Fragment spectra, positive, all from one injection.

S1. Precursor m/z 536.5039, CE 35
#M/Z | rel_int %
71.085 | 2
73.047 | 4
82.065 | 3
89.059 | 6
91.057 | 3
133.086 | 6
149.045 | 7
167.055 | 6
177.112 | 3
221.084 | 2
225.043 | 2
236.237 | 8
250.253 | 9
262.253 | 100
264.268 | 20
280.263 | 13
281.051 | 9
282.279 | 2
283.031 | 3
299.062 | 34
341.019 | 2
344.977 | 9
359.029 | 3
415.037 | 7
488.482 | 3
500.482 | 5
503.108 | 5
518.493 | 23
C34H66NO3+; most likely C34H65NO3 as [M+H]+. No structure assigned. Elutes at 7.0 min.
Fragment ions: 236.237 = C16H30N+ | 250.253 = C17H32N+ | 262.253 = C18H32N+ | 264.268 = C18H34N+ | 280.263 = C18H34NO+ | 500.482 = C34H62NO+ loss of 2 H2O | 518.493 = C34H64NO2+ loss of H2O

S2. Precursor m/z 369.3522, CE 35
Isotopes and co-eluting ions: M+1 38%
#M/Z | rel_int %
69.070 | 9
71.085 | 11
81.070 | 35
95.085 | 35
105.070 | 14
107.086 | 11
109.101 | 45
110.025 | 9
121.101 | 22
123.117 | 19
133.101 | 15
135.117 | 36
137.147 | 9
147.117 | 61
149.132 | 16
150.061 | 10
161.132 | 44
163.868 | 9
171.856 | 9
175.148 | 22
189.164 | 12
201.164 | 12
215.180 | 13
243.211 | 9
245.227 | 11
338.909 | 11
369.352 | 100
Ion formula C27H45+; adduct and structure open. Elutes at 7.2 min.
Fragment ions: 69.070 = C5H9+ | 71.085 = C5H11+ | 81.070 = C6H9+ | 95.085 = C7H11+ | 105.070 = C8H9+ | 107.086 = C8H11+ | 109.101 = C8H13+ | 121.101 = C9H13+ | 123.117 = C9H15+ | 135.117 = C10H15+ | 147.117 = C11H15+ | 149.132 = C11H17+ | 161.132 = C12H17+ | 175.148 = C13H19+ | 189.164 = C14H21+ | 201.164 = C15H21+ | 215.180 = C16H23+ | 243.211 = C18H27+ | 369.352 = C27H45+ (precursor)

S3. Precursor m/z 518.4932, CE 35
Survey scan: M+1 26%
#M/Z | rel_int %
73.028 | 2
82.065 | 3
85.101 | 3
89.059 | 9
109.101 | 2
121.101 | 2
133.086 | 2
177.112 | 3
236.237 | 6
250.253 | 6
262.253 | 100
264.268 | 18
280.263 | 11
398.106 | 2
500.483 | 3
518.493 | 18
Ion formula C34H64NO2+; adduct and structure open. Likely class: Sphingolipids. Elutes at 7.0 min.
Fragment ions: 236.237 = C16H30N+ | 250.253 = C17H32N+ | 262.253 = C18H32N+ | 264.268 = C18H34N+ | 280.263 = C18H34NO+ | 518.493 = C34H64NO2+ (precursor)

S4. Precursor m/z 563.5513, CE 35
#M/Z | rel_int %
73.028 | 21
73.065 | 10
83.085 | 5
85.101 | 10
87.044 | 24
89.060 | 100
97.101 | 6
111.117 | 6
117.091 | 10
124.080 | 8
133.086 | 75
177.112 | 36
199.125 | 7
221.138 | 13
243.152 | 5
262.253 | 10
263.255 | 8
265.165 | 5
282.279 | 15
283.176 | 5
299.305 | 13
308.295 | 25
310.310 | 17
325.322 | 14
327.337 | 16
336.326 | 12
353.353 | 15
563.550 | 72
Ion formula C36H71N2O2+; adduct and structure open. This ion alone may not settle the call. Elutes at 6.9 min.
Fragment ions: 73.028 = C3H5O2+ | 73.065 = C4H9O+ | 83.085 = C6H11+ | 85.101 = C6H13+ | 87.044 = C4H7O2+ | 97.101 = C7H13+ | 111.117 = C8H15+ | 117.091 = C6H13O2+ | 262.253 = C18H32N+ | 282.279 = C18H36NO+ | 299.305 = C18H39N2O+ | 308.295 = C20H38NO+ | 310.310 = C20H40NO+ | 325.322 = C20H41N2O+ | 327.337 = C20H43N2O+ | 336.326 = C22H42NO+ | 353.353 = C22H45N2O+ | 563.550 = C36H71N2O2+ (precursor)

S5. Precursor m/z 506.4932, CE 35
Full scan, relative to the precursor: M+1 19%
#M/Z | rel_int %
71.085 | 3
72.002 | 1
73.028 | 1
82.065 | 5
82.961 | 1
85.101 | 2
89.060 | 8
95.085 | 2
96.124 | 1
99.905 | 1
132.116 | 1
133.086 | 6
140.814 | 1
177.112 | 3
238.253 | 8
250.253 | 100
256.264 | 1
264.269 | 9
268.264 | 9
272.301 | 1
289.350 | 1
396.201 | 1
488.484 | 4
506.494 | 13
Ion formula C33H64NO2+; adduct and structure open. Likely class: Sphingolipids. Elutes at 7.2 min.
Fragment ions: 82.065 = C5H8N+ | 238.253 = C16H32N+ | 250.253 = C17H32N+ | 264.269 = C18H34N+ | 268.264 = C17H34NO+ | 506.494 = C33H64NO2+ (precursor)

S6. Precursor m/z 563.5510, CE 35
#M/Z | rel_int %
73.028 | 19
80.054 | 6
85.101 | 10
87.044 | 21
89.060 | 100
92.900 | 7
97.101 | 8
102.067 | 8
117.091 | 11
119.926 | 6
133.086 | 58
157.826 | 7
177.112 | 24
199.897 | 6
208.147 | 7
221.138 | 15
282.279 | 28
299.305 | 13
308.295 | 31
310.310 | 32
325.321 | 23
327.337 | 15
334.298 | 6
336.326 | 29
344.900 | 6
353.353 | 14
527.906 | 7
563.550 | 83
Ion formula C36H71N2O2+; adduct and structure open. This ion alone may not settle the call. Elutes at 6.9 min.
Fragment ions: 73.028 = C3H5O2+ | 85.101 = C6H13+ | 87.044 = C4H7O2+ | 97.101 = C7H13+ | 117.091 = C6H13O2+ | 282.279 = C18H36NO+ | 299.305 = C18H39N2O+ | 308.295 = C20H38NO+ | 310.310 = C20H40NO+ | 325.321 = C20H41N2O+ | 327.337 = C20H43N2O+ | 336.326 = C22H42NO+ | 353.353 = C22H45N2O+ | 563.550 = C36H71N2O2+ (precursor)

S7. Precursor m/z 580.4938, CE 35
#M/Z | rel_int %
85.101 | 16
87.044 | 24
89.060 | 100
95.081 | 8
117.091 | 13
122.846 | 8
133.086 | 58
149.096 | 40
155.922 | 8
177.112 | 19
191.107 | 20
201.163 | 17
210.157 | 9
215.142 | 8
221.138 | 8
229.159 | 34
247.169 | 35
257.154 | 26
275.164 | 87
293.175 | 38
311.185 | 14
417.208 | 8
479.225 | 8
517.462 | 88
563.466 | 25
C35H66NO5+; most likely C35H62O5 as [M+NH4]+. No structure assigned. Elutes at 7.1 min.
Fragment ions: 85.101 = C6H13+ | 87.044 = C4H7O2+ | 117.091 = C6H13O2+ | 149.096 = C10H13O+ | 191.107 = C12H15O2+ | 201.163 = C15H21+ | 215.142 = C15H19O+ | 229.159 = C16H21O+ | 247.169 = C16H23O2+ | 257.154 = C17H21O2+ | 275.164 = C17H23O3+ | 293.175 = C17H25O4+ | 311.185 = C17H27O5+ | 517.462 = C34H61O3+ loss of CH5NO2 | 563.466 = C35H63O5+ loss of NH3

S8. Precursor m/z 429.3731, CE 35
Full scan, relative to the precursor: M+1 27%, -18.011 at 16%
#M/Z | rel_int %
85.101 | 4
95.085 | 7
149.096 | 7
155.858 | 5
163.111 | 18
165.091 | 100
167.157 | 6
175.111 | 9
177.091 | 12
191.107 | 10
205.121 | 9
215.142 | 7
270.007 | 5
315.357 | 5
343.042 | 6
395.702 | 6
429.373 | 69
Ion formula C29H49O2+; adduct and structure open. Elutes at 7.2 min.
Fragment ions: 85.101 = C6H13+ | 95.085 = C7H11+ | 149.096 = C10H13O+ | 163.111 = C11H15O+ | 165.091 = C10H13O2+ | 175.111 = C12H15O+ | 177.091 = C11H13O2+ | 191.107 = C12H15O2+ | 205.121 = C13H17O2+ | 215.142 = C15H19O+ | 429.373 = C29H49O2+ (precursor)

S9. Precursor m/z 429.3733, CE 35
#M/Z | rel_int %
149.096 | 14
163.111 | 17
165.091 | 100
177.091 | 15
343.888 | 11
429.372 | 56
Ion formula C29H49O2+; adduct and structure open. Elutes at 7.0 min.
Fragment ions: 149.096 = C10H13O+ | 163.111 = C11H15O+ | 165.091 = C10H13O2+ | 177.091 = C11H13O2+ | 429.372 = C29H49O2+ (precursor)

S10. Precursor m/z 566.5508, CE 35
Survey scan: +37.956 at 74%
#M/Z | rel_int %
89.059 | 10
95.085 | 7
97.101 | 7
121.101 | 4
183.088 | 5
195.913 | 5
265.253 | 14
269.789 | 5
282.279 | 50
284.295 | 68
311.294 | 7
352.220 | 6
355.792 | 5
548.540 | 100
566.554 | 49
C36H72NO3+; most likely C36H71NO3 as [M+H]+. No structure assigned. Elutes at 7.0 min.
Fragment ions: 95.085 = C7H11+ | 97.101 = C7H13+ | 121.101 = C9H13+ | 265.253 = C18H33O+ | 282.279 = C18H36NO+ | 284.295 = C18H38NO+ | 311.294 = C20H39O2+ | 548.540 = C36H70NO2+ loss of H2O | 566.554 = C36H72NO3+ (precursor)
Candidates for C36H71NO3 [M+H]+, with the chance of each: N-stearoyl-3-ketodihydrosphingosine, CCCCCCCCCCCCCCCCCC(=O)NC(CO)C(=O)CCCCCCCCCCCCCCC, p=0.30 | other, p=0.70

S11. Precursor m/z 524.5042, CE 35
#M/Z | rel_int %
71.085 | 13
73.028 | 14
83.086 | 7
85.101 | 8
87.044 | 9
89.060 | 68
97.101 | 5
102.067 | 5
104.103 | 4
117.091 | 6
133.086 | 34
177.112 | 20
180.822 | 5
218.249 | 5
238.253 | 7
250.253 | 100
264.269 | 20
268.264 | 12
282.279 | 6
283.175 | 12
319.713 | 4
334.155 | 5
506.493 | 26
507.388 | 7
[M+H]+ of Cer 33:1;O2, C33H65NO3. Elutes at 7.2 min.
Fragment ions: 71.085 = C5H11+ | 73.028 = C3H5O2+ | 83.086 = C6H11+ | 85.101 = C6H13+ | 87.044 = C4H7O2+ | 97.101 = C7H13+ | 117.091 = C6H13O2+ | 238.253 = C16H32N+ | 250.253 = C17H32N+ | 264.269 = C18H34N+ | 268.264 = C17H34NO+ | 282.279 = C18H36NO+ | 506.493 = C33H64NO2+ loss of H2O

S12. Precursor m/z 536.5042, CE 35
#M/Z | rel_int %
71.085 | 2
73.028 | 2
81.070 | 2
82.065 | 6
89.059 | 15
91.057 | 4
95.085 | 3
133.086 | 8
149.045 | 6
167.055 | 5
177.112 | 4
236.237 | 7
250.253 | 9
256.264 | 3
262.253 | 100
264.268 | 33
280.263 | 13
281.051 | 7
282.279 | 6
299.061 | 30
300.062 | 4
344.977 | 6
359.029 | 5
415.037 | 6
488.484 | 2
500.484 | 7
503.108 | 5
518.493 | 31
C34H66NO3+; most likely C34H65NO3 as [M+H]+. No structure assigned. Elutes at 7.1 min.
Fragment ions: 82.065 = C5H8N+ | 236.237 = C16H30N+ | 250.253 = C17H32N+ | 262.253 = C18H32N+ | 264.268 = C18H34N+ | 280.263 = C18H34NO+ | 282.279 = C18H36NO+ | 500.484 = C34H62NO+ loss of 2 H2O | 518.493 = C34H64NO2+ loss of H2O

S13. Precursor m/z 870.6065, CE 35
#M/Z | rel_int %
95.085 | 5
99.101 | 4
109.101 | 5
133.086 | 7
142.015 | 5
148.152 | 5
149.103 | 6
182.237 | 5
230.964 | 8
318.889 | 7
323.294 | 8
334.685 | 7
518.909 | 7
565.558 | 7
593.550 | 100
PI 35:0, C44H85O13P, [M+NH4]+; phosphatidylinositol by its class-specific fragments. Sum composition; the individual chains are not resolved. Elutes at 7.2 min.
Fragment ions: 95.085 = C7H11+ | 109.101 = C8H13+ | 323.294 = C21H39O2+ | 593.550 = C38H73O4+

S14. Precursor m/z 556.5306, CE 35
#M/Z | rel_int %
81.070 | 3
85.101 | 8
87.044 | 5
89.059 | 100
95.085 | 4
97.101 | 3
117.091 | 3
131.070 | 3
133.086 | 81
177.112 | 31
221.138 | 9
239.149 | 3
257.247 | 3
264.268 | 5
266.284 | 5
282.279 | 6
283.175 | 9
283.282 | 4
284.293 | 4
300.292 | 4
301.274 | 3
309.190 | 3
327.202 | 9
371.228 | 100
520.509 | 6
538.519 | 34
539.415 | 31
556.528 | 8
C34H70NO4+; most likely C34H69NO4 as [M+H]+. No structure assigned. Elutes at 7.1 min.
Fragment ions: 85.101 = C6H13+ | 87.044 = C4H7O2+ | 95.085 = C7H11+ | 264.268 = C18H34N+ | 266.284 = C18H36N+ | 282.279 = C18H36NO+ | 284.293 = C18H38NO+ | 520.509 = C34H66NO2+ loss of 2 H2O | 538.519 = C34H68NO3+ loss of H2O | 556.528 = C34H70NO4+ (precursor)

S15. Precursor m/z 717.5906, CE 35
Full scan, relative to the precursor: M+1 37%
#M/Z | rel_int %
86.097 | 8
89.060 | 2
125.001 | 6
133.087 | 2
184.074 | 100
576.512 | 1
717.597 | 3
sphingomyelin; SM 35:1;O2; C40H81N2O6P; [M+H]+. Elutes at 7.0 min.
Fragment ions: 86.097 = C5H12N+ | 125.001 = C2H6O4P+ | 184.074 = C12H10NO+ | 717.597 = C40H82N2O6P+ (precursor)

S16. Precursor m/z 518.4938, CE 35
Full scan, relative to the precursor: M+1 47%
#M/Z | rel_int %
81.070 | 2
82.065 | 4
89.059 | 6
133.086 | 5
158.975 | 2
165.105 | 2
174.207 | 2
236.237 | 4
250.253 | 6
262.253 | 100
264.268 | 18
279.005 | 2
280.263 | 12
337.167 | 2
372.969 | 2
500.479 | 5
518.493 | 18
Ion formula C34H64NO2+; adduct and structure open. Likely class: Sphingolipids. Elutes at 7.0 min.
Fragment ions: 236.237 = C16H30N+ | 250.253 = C17H32N+ | 262.253 = C18H32N+ | 264.268 = C18H34N+ | 280.263 = C18H34NO+ | 518.493 = C34H64NO2+ (precursor)

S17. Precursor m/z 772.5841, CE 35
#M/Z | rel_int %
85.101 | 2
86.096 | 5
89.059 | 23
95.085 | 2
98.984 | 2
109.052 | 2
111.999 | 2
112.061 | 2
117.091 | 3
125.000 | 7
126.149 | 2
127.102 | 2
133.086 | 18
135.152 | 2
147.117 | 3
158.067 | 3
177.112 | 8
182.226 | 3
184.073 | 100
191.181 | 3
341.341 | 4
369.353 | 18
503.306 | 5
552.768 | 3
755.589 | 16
Ion formula C43H83NO8P+; adduct and structure open. Elutes at 7.1 min.
Fragment ions: 86.096 = C5H12N+ | 125.000 = C2H6O4P+ | 184.073 = C5H15NO4P+ | 341.341 = C22H45O2+ | 369.353 = C27H45+

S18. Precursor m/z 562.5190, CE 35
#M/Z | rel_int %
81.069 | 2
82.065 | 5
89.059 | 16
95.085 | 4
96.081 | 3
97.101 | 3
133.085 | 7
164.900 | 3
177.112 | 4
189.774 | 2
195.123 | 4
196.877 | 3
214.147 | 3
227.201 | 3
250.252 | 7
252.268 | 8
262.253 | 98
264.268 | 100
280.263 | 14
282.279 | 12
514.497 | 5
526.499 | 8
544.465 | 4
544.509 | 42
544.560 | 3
C36H68NO3+; most likely C36H67NO3 as [M+H]+. No structure assigned. Elutes at 7.1 min.
Fragment ions: 82.065 = C5H8N+ | 95.085 = C7H11+ | 250.252 = C17H32N+ | 252.268 = C17H34N+ | 262.253 = C18H32N+ | 264.268 = C18H34N+ | 280.263 = C18H34NO+ | 282.279 = C18H36NO+ | 514.497 = C35H64NO+ loss of CH4O2 | 526.499 = C36H64NO+ loss of 2 H2O | 544.509 = C36H66NO2+ loss of H2O

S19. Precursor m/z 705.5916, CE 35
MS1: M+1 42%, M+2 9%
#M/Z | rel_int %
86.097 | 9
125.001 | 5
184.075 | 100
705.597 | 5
Ion formula C39H82N2O6P+; adduct and structure open. Likely class: Sphingolipids. Elutes at 6.9 min.
Fragment ions: 86.097 = C5H12N+ | 125.001 = C2H6O4P+ | 184.075 = C12H10NO+ | 705.597 = C39H82N2O6P+ (precursor)

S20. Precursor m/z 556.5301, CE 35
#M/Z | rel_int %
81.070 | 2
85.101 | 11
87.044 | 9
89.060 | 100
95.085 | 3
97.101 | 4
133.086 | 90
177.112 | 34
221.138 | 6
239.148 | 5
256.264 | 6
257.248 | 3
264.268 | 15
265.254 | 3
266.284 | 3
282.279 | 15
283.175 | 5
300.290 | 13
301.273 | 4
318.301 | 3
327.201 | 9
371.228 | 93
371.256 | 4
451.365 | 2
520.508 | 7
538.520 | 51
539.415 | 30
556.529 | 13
C34H70NO4+; most likely C34H69NO4 as [M+H]+. No structure assigned. Elutes at 7.2 min.
Fragment ions: 85.101 = C6H13+ | 87.044 = C4H7O2+ | 256.264 = C16H34NO+ | 264.268 = C18H34N+ | 282.279 = C18H36NO+ | 300.290 = C18H38NO2+ | 520.508 = C34H66NO2+ loss of 2 H2O | 538.520 = C34H68NO3+ loss of H2O | 556.529 = C34H70NO4+ (precursor)

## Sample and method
Sample origin: Homo sapiens
MS platform: Obitrap ID-X Tribrid
Decomposition stage: Skeletonised
Method: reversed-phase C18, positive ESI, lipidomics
Time: 834 days post-mortem
Material: tibial bone
Clinical group: deceased body donor
Project: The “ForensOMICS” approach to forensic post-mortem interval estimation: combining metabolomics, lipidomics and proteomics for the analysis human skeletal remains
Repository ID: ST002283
